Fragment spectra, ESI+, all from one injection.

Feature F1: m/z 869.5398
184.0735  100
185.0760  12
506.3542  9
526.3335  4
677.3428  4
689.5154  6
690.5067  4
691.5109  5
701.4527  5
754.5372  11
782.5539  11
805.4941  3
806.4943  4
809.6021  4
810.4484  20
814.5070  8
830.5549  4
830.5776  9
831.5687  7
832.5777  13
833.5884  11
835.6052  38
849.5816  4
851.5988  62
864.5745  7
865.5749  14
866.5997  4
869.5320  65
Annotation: Not annotated. Eluted at 614 s.

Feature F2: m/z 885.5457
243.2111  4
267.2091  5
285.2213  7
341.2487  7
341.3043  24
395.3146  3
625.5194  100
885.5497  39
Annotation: Likely formula C47H81O13P ([M+H]+, ion C47H82O13P+). Likely class: Glycerophospholipids. Eluted at 624 s.
Fragment ions: 243.2111: C18H27+; 267.2091: C13H32O3P+; 285.2213: C20H29O+; 341.3043: C21H41O3+; 885.5497: precursor

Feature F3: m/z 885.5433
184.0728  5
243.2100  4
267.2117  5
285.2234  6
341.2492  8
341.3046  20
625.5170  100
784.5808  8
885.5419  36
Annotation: Likely formula C47H81O13P ([M+H]+, ion C47H82O13P+). Likely class: Glycerophospholipids. Eluted at 638 s.
Fragment ions: 243.2100: C18H27+; 285.2234: C20H29O+; 341.3046: C21H41O3+

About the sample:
Sample origin: Homo sapiens
Mass spectrometer: Q-Tof Premier
Study design: Serum metabolomics of human samples analysed by LC-MS on a Q-Tof Premier.
This injection: method: Q-Tof Premier; material: serum
Data set: serum metabolomics
Keywords: serum, metabolomics
MassIVE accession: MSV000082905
